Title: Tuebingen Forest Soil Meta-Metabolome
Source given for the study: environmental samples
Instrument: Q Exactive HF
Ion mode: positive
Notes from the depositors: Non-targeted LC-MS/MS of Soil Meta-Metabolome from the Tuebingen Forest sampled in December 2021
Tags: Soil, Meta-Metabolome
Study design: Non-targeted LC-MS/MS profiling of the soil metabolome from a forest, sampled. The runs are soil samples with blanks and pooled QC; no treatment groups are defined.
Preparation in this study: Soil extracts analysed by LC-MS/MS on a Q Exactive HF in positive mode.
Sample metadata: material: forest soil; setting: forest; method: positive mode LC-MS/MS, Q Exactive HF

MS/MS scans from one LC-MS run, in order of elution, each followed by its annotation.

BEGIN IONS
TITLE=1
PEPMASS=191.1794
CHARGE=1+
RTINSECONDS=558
55.0550 8 C4H7+
57.0707 5 C4H9+
58.0658 4
67.0548 6 C5H7+
69.0705 23 C5H9+
79.0548 6 C6H7+
81.0704 10 C6H9+
83.0862 15 C6H11+
93.0704 23 C7H9+ loss of C7H14
95.0860 54 C7H11+ loss of C7H12
97.1016 6 C7H13+ loss of C7H10
105.9631 6
107.0858 34 C8H11+ loss of C6H12
109.1015 48 C8H13+ loss of C6H10
119.0856 4 C9H11+ loss of C5H12
121.1014 47
122.1047 6
123.1171 5 C9H15+ loss of C5H8
133.1013 4
135.0442 10
135.1169 68 C10H15+ loss of C4H8
136.1201 7
137.0961 5
147.1174 5 C11H15+ loss of C3H8
149.1326 31 C11H17+ loss of C3H6
150.1354 4
167.9772 5
191.1794 100 C14H23+ precursor
END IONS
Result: Composition C14H23+; not identified further.

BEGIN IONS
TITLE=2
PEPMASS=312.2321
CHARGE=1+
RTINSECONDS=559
60.0451 19 C2H6NO+
67.0547 17 C5H7+
69.0705 18 C5H9+
74.0968 17 C4H12N+
81.0703 21 C6H9+
95.0859 30 C7H11+
107.0855 17 C8H11+
109.1011 14 C8H13+
121.1010 16
133.1008 17
147.0806 22 C10H11O+
155.0856 48 C12H11+
159.1165 21 C12H15+
169.1011 12 C13H13+
171.1163 16 C13H15+
173.1320 11 C13H17+
185.1308 11
187.1118 48 C13H15O+
187.1469 11
197.1318 31
199.1470 14
211.1482 78 C16H19+
218.8418 13
227.1429 13 C16H19O+ loss of C5H11N
253.1947 100 C19H25+ loss of C2H5NO
254.1987 22
255.2101 18
269.1888 22
END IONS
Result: Composition C21H30NO+; not identified further.

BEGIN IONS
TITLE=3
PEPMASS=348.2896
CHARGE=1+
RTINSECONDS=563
57.0706 17 C4H9+
60.0451 100 C2H6NO+
69.0704 22 C5H9+
74.0970 36 C4H12N+
81.0704 46 C6H9+
83.0862 12 C6H11+
93.0703 26 C7H9+
95.0859 50 C7H11+
105.0701 16 C8H9+
107.0858 34 C8H11+
109.1014 60 C8H13+
119.0860 26 C9H11+
121.1014 35
123.1168 27 C9H15+
133.1014 19
135.1172 21 C10H15+
137.1326 14 C10H17+
145.1015 12 C11H13+
147.1169 24 C11H15+
149.1325 22 C11H17+
151.1114 11 C10H15O+
159.1167 15 C12H15+
161.1331 16 C12H17+
163.1483 14 C12H19+
189.1638 15 C14H21+
215.1788 15
271.2419 18 C20H31+ loss of C2H7NO2
289.2516 15
END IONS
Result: Composition C22H38NO2+; not identified further.

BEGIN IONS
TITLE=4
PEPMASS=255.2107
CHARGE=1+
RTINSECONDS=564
83.0860 4 C6H11+
131.0856 25 C10H11+
133.1014 4
143.0856 8 C11H11+
159.1168 10 C12H15+ loss of C7H12
171.1171 4 C13H15+ loss of C6H12
173.1324 100 C13H17+ loss of C6H10
174.1359 16
185.1324 31 C14H17+ loss of C5H10
186.1354 5
199.1479 5 C15H19+ loss of C4H8
255.2106 7 C19H27+ precursor
END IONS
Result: Composition C19H27+; not identified further.
Candidates, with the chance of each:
  0.38 18-Norabieta-8,11,13-trien-4-ol, CC(C)c1ccc2c(c1)CCC1C(C)(O)CCCC21C as [M+H-H2O]+
  0.17 C=C1CCCC2(C)c3ccc(C(C)C)cc3CCC12 as [M+H]+
  0.04 CC1=CCC2(C)c3ccc(C(C)C)cc3CCC2C1 as [M+H]+
  0.41 something else

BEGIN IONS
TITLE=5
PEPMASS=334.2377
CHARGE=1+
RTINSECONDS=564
57.0706 6 C4H9+
60.0450 4
69.0705 16 C5H9+
81.0704 13 C6H9+
95.0858 23 C7H11+
107.0858 9 C8H11+
109.0651 4 C7H9O+
109.1015 16 C8H13+
119.0856 5 C9H11+
121.1013 12
123.1171 10 C9H15+
125.0600 11 C7H9O2+
133.1017 4
135.1169 8 C10H15+
137.0597 49 C8H9O2+
137.1324 7 C10H17+
138.0633 5
139.0751 6 C8H11O2+
149.1324 5 C11H17+
151.0753 23 C9H11O2+
177.1634 8 C13H21+
191.1797 14 C14H23+
192.1017 5 C11H14NO2+
193.1225 5 C12H17O2+
233.1902 12 C16H25O+
257.1892 5
275.2008 22 C18H27O2+ loss of C2H5NO
334.2375 100 C20H32NO3+ precursor
END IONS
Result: Composition C20H32NO3+; not identified further.

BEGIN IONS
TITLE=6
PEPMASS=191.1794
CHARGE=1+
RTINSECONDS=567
55.0549 7 C4H7+
57.0704 7 C4H9+
58.0658 8
67.0548 7 C5H7+
69.0706 25 C5H9+
79.0547 8 C6H7+
81.0704 11 C6H9+
83.0861 17 C6H11+
93.0704 23 C7H9+ loss of C7H14
95.0860 56 C7H11+ loss of C7H12
96.0894 5
97.1015 6 C7H13+ loss of C7H10
105.0699 6 C8H9+ loss of C6H14
105.9631 12
107.0859 38 C8H11+ loss of C6H12
109.1016 50 C8H13+ loss of C6H10
119.0858 7 C9H11+ loss of C5H12
121.1015 49
123.1169 7 C9H15+ loss of C5H8
133.1013 7
135.0441 20
135.1169 69 C10H15+ loss of C4H8
136.1202 7
137.0959 7
147.1172 7 C11H15+ loss of C3H8
149.1327 30 C11H17+ loss of C3H6
150.1360 5
191.1795 100 C14H23+ precursor
END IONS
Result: Composition C14H23+; not identified further. Possibly formed in the source.

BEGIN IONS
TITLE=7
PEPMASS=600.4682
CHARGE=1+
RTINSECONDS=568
74.0970 10
87.0446 5 C4H7O2+
89.0602 100 C4H9O2+
90.0635 5
133.0859 50
177.1121 11 C8H17O4+
END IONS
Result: Polidocanol, CCCCCCCCCCCCOCCOCCOCCOCCOCCOCCOCCOCCOCCO or a close isomer (C30H62O10, [M+NH4]+). Class: Organooxygen compounds.
Candidates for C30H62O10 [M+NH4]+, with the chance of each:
  0.44 Polidocanol, CCCCCCCCCCCCOCCOCCOCCOCCOCCOCCOCCOCCOCCO
  0.56 something else

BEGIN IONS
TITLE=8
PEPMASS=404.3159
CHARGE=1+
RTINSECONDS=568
57.0705 14 C4H9+
69.0703 6 C5H9+
74.0970 100 C4H12N+
81.0704 10 C6H9+
93.0701 7 C7H9+
95.0860 9 C7H11+
105.0699 6 C8H9+
107.0857 9 C8H11+
109.1013 10 C8H13+
119.0854 7 C9H11+
121.1012 8
123.1166 7 C9H15+
131.0850 4 C10H11+
133.1010 9
135.1168 5 C10H15+
145.1004 4
147.1162 7 C11H15+
159.1174 8 C12H15+
161.1324 5 C12H17+
173.1320 7 C13H17+
185.1312 5
211.1467 5
227.1791 6 C17H23+
243.2091 8
253.1944 8
271.2060 15 C19H27O+
331.2275 24 C21H31O3+ loss of C4H11N
332.2290 5
END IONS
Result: Composition C25H42NO3+; not identified further.

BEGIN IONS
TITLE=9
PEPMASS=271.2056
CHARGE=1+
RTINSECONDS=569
57.0706 10 C4H9+
69.0705 16 C5H9+
81.0704 27 C6H9+
93.0705 13 C7H9+
95.0860 33 C7H11+
105.0702 15 C8H9+
107.0858 20 C8H11+
109.1015 100 C8H13+
119.0857 19 C9H11+
121.1014 22
123.1169 13 C9H15+
133.1013 16
135.1169 16 C10H15+
145.1012 16 C11H13+
147.1167 19 C11H15+
149.1326 12 C11H17+
159.1171 20 C12H15+
161.1329 13 C12H17+
173.1326 19 C13H17+ loss of C6H10O
175.1484 12 C13H19+ loss of C6H8O
187.1480 13 C14H19+ loss of C5H8O
189.1276 15 C13H17O+ loss of C6H10
201.1631 14
215.1793 18 C16H23+ loss of C3H4O
229.1588 12 C16H21O+ loss of C3H6
229.1954 21 C17H25+ loss of C2H2O
255.2104 15
271.2056 47 C19H27O+ precursor
END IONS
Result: Composition C19H27O+; not identified further.

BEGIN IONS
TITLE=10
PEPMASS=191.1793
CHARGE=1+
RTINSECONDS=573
55.0549 6 C4H7+
57.0705 6 C4H9+
67.0548 5 C5H7+
69.0705 27 C5H9+
79.0548 5 C6H7+
81.0704 10 C6H9+
83.0860 14 C6H11+
93.0703 20 C7H9+ loss of C7H14
95.0859 51 C7H11+ loss of C7H12
96.0891 4
97.1015 6 C7H13+ loss of C7H10
107.0858 32 C8H11+ loss of C6H12
109.1014 47 C8H13+ loss of C6H10
110.1047 4
121.1013 46
122.1046 6
123.1169 6 C9H15+ loss of C5H8
135.1168 70 C10H15+ loss of C4H8
136.1202 8
147.1167 3 C11H15+ loss of C3H8
149.1324 36 C11H17+ loss of C3H6
150.1357 4
191.1792 100 C14H23+ precursor
END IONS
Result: Composition C14H23+; not identified further.

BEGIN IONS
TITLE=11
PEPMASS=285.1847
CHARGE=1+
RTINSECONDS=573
55.0549 18 C4H7+
69.0705 5 C5H9+
81.0704 7 C6H9+
83.0860 22 C6H11+
93.0703 7 C7H9+
95.0859 8 C7H11+
107.0858 6 C8H11+
109.1014 7 C8H13+
119.0856 4 C9H11+
121.1014 5
123.1169 4 C9H15+
133.1013 4
135.1169 5 C10H15+
215.1065 100 C14H15O2+ loss of C5H10
216.1099 17
229.1222 7 C15H17O2+ loss of C4H8
269.2262 6
285.1849 14 C19H25O2+ precursor
END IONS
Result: Composition C19H25O2+; not identified further.

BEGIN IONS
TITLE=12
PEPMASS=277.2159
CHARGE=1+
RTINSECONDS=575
55.0185 48 C3H3O+
55.0549 7 C4H7+
67.0549 23 C5H7+
69.0705 28 C5H9+
79.0548 15 C6H7+
81.0704 31 C6H9+
83.0496 7 C5H7O+
83.0860 8 C6H11+
91.0547 12 C7H7+
93.0703 21 C7H9+
95.0859 28 C7H11+
97.0652 100 C6H9O+
98.0686 7
105.0702 13 C8H9+
107.0859 15 C8H11+
109.1015 12 C8H13+
119.0857 13 C9H11+
121.1013 17
125.0961 10 C8H13O+
133.1013 7
135.1169 13 C10H15+
147.1168 30 C11H15+
149.1327 8 C11H17+
151.1116 8 C10H15O+
161.1324 8 C12H17+
165.1274 21 C11H17O+
191.1794 16 C14H23+ loss of C4H6O2
277.2159 23 C18H29O2+ precursor
END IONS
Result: Composition C18H29O2+; not identified further.

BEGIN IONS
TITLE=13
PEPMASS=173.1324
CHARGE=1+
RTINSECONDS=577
131.0855 100 C10H11+ loss of C3H6
132.0889 11
173.1324 67 C13H17+ precursor
END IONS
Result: Tentative composition C13H17+.

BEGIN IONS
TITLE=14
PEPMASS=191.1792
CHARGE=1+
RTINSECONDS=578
55.0549 6 C4H7+
57.0705 5 C4H9+
67.0549 5 C5H7+
69.0705 26 C5H9+
79.0548 5 C6H7+
81.0704 10 C6H9+
83.0860 15 C6H11+
93.0703 22 C7H9+ loss of C7H14
95.0859 53 C7H11+ loss of C7H12
96.0892 4
97.1015 6 C7H13+ loss of C7H10
107.0858 34 C8H11+ loss of C6H12
109.1014 50 C8H13+ loss of C6H10
110.1048 4
121.1013 51
122.1046 5
123.1169 6 C9H15+ loss of C5H8
135.1167 73 C10H15+ loss of C4H8
136.1201 8
149.1324 36 C11H17+ loss of C3H6
150.1358 5
191.1792 100 C14H23+ precursor
END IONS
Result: Composition C14H23+; not identified further.

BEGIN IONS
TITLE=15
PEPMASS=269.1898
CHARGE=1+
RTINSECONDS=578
69.0705 5 C5H9+
171.0803 65 C12H11O+ loss of C7H14
172.0836 9
213.1271 100 C15H17O+ loss of C4H8
214.1305 18
226.1349 9
227.1426 51 C16H19O+ loss of C3H6
228.1462 10
269.1895 37 C19H25O+ precursor
END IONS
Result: Composition C19H25O+; not identified further.

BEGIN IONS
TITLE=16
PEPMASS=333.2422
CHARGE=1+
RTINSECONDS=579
69.0705 25 C5H9+
81.0704 48 C6H9+
93.0703 28 C7H9+
95.0860 63 C7H11+
105.0703 25 C8H9+
107.0858 55 C8H11+
109.1015 68 C8H13+
119.0857 30 C9H11+
121.1014 100
123.1170 33 C9H15+
133.1013 37
135.1169 37 C10H15+
145.1014 24 C11H13+
147.1168 43 C11H15+
149.0964 53 C10H13O+
149.1325 25 C11H17+
150.0995 58
151.1116 38 C10H15O+
159.1168 24 C12H15+
161.1328 25 C12H17+
173.1325 26 C13H17+
191.1793 26 C14H23+
255.2105 47 C19H27+ loss of C2H6O3
273.2205 58
317.0464 33
318.0537 90
319.0486 26
333.2393 95 C21H33O3+ precursor
END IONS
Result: Ion C21H33O3+, likely [M+H]+ of C21H32O3; structure open. Class: Prenol lipids.
Candidates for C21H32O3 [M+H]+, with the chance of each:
  0.05 COC(=O)C1(C)CCCC2(C)C3CCC4CC3(C=C4CO)CCC12
  0.05 C=CC1(C)CC23CCC4C(C)(C(=O)OC)CCCC4(C)C2CC1O3
  0.04 COC(=O)C1(C)CCCC2(C)C3C=CC4CC3(CCC12)CC4(C)O
  0.86 something else

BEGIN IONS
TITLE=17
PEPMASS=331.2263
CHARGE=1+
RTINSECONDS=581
107.0494 7 C7H7O+
109.1014 24 C8H13+
133.0648 5 C9H9O+
135.1169 5 C10H15+
147.0804 20 C10H11O+
149.0961 100 C10H13O+
150.0993 11
163.1116 6 C11H15O+
189.1279 10 C13H17O+
229.1584 7 C16H21O+
271.2054 52 C19H27O+ loss of C2H4O2
272.2086 12
331.2264 62 C21H31O3+ precursor
END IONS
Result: Ion C21H31O3+, likely [M+H]+ of C21H30O3; structure open.
Candidates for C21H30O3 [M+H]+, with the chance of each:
  0.23 COC(=O)C1(C)CCCC2(C)Oc3ccc(C(C)C)cc3CCC21
  0.07 Totarol-19-Carboxylic Acid, Methyl Ester, COC(=O)C1(C)CCCC2(C)c3ccc(O)c(C(C)C)c3CCC12
  0.06 COC(=O)C1(C)CCCC2(C)c3cc(O)c(C(C)C)cc3CCC12
  0.06 CCCc1cc2c(cc1O)C1(C)CCCC(C)(C(=O)OC)C1CC2
  0.58 something else

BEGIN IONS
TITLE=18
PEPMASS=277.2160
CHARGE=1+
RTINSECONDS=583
55.0185 30 C3H3O+
55.0549 19 C4H7+
67.0549 42 C5H7+
69.0705 32 C5H9+
79.0548 57 C6H7+
81.0704 59 C6H9+
83.0860 17 C6H11+
91.0547 21 C7H7+
93.0703 100 C7H9+
94.0736 8
95.0859 43 C7H11+
97.0652 58 C6H9O+
97.1015 7 C7H13+
105.0702 20 C8H9+
107.0858 65 C8H11+
109.1014 19 C8H13+
119.0857 20 C9H11+
121.1013 47
123.1170 7 C9H15+
131.0856 7 C10H11+
133.1012 18
135.1168 45 C10H15+
147.1168 28 C11H15+
149.1325 31 C11H17+
161.1324 12 C12H17+
163.1481 11 C12H19+
165.1273 8 C11H17O+
277.2159 37 C18H29O2+ precursor
END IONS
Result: Composition C18H29O2+; not identified further.

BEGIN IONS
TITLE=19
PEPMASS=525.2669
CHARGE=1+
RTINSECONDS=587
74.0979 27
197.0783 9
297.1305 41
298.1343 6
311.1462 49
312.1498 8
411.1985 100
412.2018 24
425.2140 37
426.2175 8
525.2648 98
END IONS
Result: Not annotated.

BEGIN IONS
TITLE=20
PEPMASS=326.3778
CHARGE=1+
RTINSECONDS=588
57.0705 4 C4H9+
58.0658 2 C3H8N+
71.0861 1 C5H11+
85.1016 1 C6H13+
184.2059 1 C12H26N+
186.2215 13 C12H28N+
187.1116 7
187.2249 2
213.1273 1
227.1429 1
269.1906 1
326.3776 100 C22H48N+ precursor
END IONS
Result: Didecyl-dimethylammonium, CCCCCCCCCC[N+](C)(C)CCCCCCCCCC or a close isomer (C22H48N, [M]+).
Candidates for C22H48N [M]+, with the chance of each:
  0.93 Didecyl-dimethylammonium, CCCCCCCCCC[N+](C)(C)CCCCCCCCCC
  0.07 something else
